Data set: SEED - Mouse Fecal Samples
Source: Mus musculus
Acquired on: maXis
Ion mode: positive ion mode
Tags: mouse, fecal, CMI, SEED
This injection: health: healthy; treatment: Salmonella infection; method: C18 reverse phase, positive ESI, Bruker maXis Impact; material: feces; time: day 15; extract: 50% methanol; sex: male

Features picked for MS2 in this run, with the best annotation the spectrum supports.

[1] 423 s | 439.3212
{95.0867, 55} = C7H11+; {107.0866, 57} = C8H11+; {109.1021, 61} = C8H13+; {119.0859, 40} = C9H11+; {121.1013, 75} = C9H13+; {133.1019, 76} = C10H13+; {135.1182, 51} = C10H15+; {147.1170, 71} = C11H15+; {149.1337, 96} = C11H17+; {159.1181, 83} = C12H15+; {161.1334, 84} = C12H17+; {171.1190, 44} = C13H15+; {173.1319, 44}; {175.1493, 61} = C13H19+; {177.1637, 100} = C13H21+; {185.1333, 49} = C14H17+; {189.1634, 37}; {199.1484, 53} = C15H19+; {203.1445, 48} = C14H19O+; {203.1802, 60} = C15H23+; {231.1371, 44}; {245.1533, 39}.
Call: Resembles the [M+H-H2O]+ spectrum of 3-Hydroxy-11-ursen-28,13-olide (CC1CCC23CCC4(C)C5(C)CCC6C(C)(C)C(O)CCC6(C)C5C=CC4(OC2=O)C3C1C, m/z 437.3414); the precursor differs by +O -CH2. (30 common, 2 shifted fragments) That gives C29H43O3+. Treat the relationship as a lead only.

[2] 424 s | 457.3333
{95.0857, 19} = C7H11+; {107.0870, 18} = C8H11+; {119.0859, 22} = C9H11+; {121.1021, 44} = C9H13+; {147.1180, 27} = C11H15+; {149.1337, 49} = C11H17+; {159.1181, 27} = C12H15+; {161.1335, 36} = C12H17+; {171.1177, 19} = C13H15+; {173.1331, 25} = C13H17+; {175.1477, 26}; {177.1640, 100} = C13H21+; {185.1333, 22} = C14H17+; {187.1481, 24} = C14H19+; {189.1646, 33} = C14H21+; {199.1492, 34} = C15H19+; {201.1644, 20} = C15H21+; {203.1438, 25} = C14H19O+; {203.1806, 33} = C15H23+; {217.1588, 34}; {245.1540, 36}; {439.3205, 21} = C29H43O3+.
Call: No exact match. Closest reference: Betulonic acid, C=C(C)C1CCC2(C(=O)O)CCC3(C)C(CCC4C5(C)CCC(=O)C(C)(C)C5CCC43C)C12 ([M+H]+ 455.3520), shifted by +1.9793 (+O -CH2). 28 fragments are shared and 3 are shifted. So [M+H]+ of C29H44O4. The formula is firmer than the structure.

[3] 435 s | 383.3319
{93.0707, 13} = C7H9+; {95.0858, 30} = C7H11+; {107.0860, 29} = C8H11+; {109.1023, 21} = C8H13+; {119.0867, 14} = C9H11+; {121.1026, 34} = C9H13+; {133.1012, 16} = C10H13+; {135.1171, 24} = C10H15+; {145.1017, 17} = C11H13+; {149.1323, 27} = C11H17+; {161.1322, 30} = C12H17+; {163.1486, 100} = C12H19+; {164.1527, 15}; {175.1481, 32} = C13H19+; {177.1649, 17} = C13H21+; {189.1651, 17} = C14H21+; {201.1652, 14} = C15H21+; {203.1790, 16}; {215.1808, 23} = C16H23+; {229.1954, 16} = C17H25+; {365.3208, 14} = C27H41+; {383.3308, 20} = precursor.
Call: Composition C27H43O+; not identified further.

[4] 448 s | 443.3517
{95.0862, 44} = C7H11+; {107.0865, 44} = C8H11+; {109.1007, 31} = C8H13+; {119.0856, 63} = C9H11+; {121.1013, 62} = C9H13+; {133.1021, 57} = C10H13+; {135.1171, 36} = C10H15+; {145.1024, 29} = C11H13+; {147.1165, 61}; {149.1338, 43} = C11H17+; {159.1163, 36}; {161.1345, 87} = C12H17+; {163.1483, 43} = C12H19+; {173.1350, 29}; {175.1484, 62} = C13H19+; {177.1631, 30}; {187.1479, 47} = C14H19+; {189.1648, 100} = C14H21+; {201.1640, 60} = C15H21+; {203.1813, 49} = C15H23+; {407.3328, 43} = C29H43O+; {425.3411, 43} = C29H45O2+.
Call: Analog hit: arjunic acid | CC1(C)CCC2(C(=O)O)CCC3(C)C(=CCC4C5(C)CC(O)C(O)C(C)(C)C5CCC43C)C2C1O | [M+H-H2O]+ | delta -27.9949 | -CO. (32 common, 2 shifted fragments) That gives C29H47O3+. The link is tentative.

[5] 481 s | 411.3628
{95.0867, 64} = C7H11+; {107.0859, 52} = C8H11+; {109.1015, 90} = C8H13+; {119.0855, 47} = C9H11+; {121.1019, 48} = C9H13+; {123.1182, 35} = C9H15+; {133.1009, 49} = C10H13+; {135.1176, 62} = C10H15+; {147.1171, 54} = C11H15+; {149.1326, 54} = C11H17+; {159.1187, 30} = C12H15+; {161.1334, 100} = C12H17+; {163.1487, 45} = C12H19+; {175.1481, 62} = C13H19+; {177.1633, 54}; {187.1474, 31}; {189.1646, 53} = C14H21+; {191.1814, 44} = C14H23+; {201.1645, 30} = C15H21+; {203.1806, 73} = C15H23+; {217.1941, 33}; {411.3608, 32} = precursor.
Call: Composition C29H47O+; not identified further. Likely class: Prenol lipids.
